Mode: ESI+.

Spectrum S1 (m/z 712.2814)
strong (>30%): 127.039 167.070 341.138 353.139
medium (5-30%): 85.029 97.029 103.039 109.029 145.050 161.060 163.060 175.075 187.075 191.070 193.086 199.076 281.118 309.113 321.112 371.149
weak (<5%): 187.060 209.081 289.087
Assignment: Main product ions: 341.138 C20H21O5+, 167.070 C9H11O3+. Likely formula C33H42O16 ([M+NH4]+, ion C33H46NO16+). Eluted at 4.6 min.

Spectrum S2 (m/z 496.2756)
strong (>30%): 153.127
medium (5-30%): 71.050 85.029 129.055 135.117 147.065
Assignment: Peaks explained: 153.127 C10H17O+, 85.029 C4H5O2+. Likely formula C22H38O11 ([M+NH4]+, ion C22H42NO11+). Eluted at 4.6 min.

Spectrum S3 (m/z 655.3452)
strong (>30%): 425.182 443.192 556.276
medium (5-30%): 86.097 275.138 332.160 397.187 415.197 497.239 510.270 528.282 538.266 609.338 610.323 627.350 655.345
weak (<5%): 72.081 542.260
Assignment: Peaks explained: 443.192 C22H27N4O6+, 425.182 C22H25N4O5+. Likely formula C33H46N6O8 ([M+H]+, ion C33H47N6O8+). Class: Carboxylic acids and derivatives. Eluted at 5.0 min.

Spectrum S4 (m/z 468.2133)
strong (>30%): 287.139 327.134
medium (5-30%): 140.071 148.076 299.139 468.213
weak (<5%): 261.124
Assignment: Assigned ions: 327.134 C18H19N2O4+, 299.139 C17H19N2O3+, 287.139 C16H19N2O3+, 261.124 C14H17N2O3+, 148.076 C9H10NO+, 140.071 C7H10NO2+. Formula only (level 4): C25H29N3O6, [M+H]+. Eluted at 4.6 min.

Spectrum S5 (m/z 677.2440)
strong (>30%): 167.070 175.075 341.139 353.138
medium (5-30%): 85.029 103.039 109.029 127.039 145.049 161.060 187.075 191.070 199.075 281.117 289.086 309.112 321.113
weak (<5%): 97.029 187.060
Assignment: Fragments: 341.139 C20H21O5+, 167.070 C9H11O3+. The ion is C33H41O15+. Eluted at 4.7 min.

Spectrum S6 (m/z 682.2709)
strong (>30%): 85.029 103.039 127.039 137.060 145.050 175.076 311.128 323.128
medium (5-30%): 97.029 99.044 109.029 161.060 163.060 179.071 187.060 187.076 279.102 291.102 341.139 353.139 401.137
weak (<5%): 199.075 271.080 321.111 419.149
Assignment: Peaks explained: 311.128 C19H19O4+, 137.060 C8H9O2+, 127.039 C6H7O3+. Likely formula C32H40O15 ([M+NH4]+, ion C32H44NO15+). Eluted at 4.7 min.
Possible structures for C32H40O15 [M+NH4]+ (probability): COc1cc(C2Oc3c(OC)cc(C=CCOC4OC(COC(=O)CC(C)(O)CC(=O)O)C(O)C(O)C4O)cc3C2CO)ccc1O (in silico), p=11% | COc1cc(C2Oc3c(OC)cc(C=CCO)cc3C2CO)ccc1OC1OC(COC(=O)CC(C)(O)CC(=O)O)C(O)C(O)C1O (in silico), p=5% | other, p=84%

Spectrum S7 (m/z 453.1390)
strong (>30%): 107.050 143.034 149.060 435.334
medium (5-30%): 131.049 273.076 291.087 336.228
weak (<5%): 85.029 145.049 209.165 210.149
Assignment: Main product ions: 291.087 C15H15O6+, 149.060 C9H9O2+, 143.034 C6H7O4+, 107.050 C7H7O+. Likely formula C21H24O11 ([M+H]+, ion C21H25O11+). Class: Flavonoids. Eluted at 4.5 min.

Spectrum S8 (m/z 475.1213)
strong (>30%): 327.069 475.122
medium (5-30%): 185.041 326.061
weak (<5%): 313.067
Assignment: Peaks explained: 327.069 C12H16NaO9+, 185.041 C6H10NaO5+. Likely formula C21H24O11 ([M+Na]+, ion C21H24NaO11+). Eluted at 4.5 min.

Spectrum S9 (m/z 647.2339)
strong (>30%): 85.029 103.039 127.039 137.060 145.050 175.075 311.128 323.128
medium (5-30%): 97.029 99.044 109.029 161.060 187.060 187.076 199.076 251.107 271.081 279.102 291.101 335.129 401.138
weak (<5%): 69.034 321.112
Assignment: Fragment formulas: 311.128 C19H19O4+, 175.075 C11H11O2+, 137.060 C8H9O2+, 127.039 C6H7O3+. The ion is C32H39O14+. Eluted at 4.7 min.

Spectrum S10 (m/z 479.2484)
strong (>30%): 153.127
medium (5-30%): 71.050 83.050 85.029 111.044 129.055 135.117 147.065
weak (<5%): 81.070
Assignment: Main product ions: 153.127 C10H17O+, 85.029 C4H5O2+. The ion is C22H39O11+. Eluted at 4.6 min.

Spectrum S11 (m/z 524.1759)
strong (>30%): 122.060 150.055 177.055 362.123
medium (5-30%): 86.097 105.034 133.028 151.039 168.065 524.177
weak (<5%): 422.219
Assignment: Ion formula probably C24H30NO12+. Eluted at 4.4 min.

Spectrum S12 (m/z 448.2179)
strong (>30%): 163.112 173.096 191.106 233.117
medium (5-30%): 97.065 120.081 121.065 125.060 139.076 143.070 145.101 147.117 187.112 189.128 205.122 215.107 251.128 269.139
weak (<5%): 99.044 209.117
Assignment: Fragment formulas: 233.117 C14H17O3+, 191.106 C12H15O2+, 173.096 C12H13O+, 163.112 C11H15O+. Likely formula C20H30O10 ([M+NH4]+, ion C20H34NO10+). Eluted at 4.8 min.
Possible structures for C20H30O10 [M+NH4]+ (probability): CC(C=CC(=O)O)=CC=CCC(OC1OC(CO)C(O)C(O)C1O)C(C)CC(=O)O, p=41% | other, p=59%

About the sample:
Sample origin: Bauhinia tomentosa
Acquired on: Orbitrap Fusion
Preparation in this study: Methanolic extracts of plant tissue analysed on an Orbitrap Fusion mass spectrometer.
Extract: methanol
Material: seed
Method: Orbitrap Fusion
Study: Moroidin producing plant extracts
Repository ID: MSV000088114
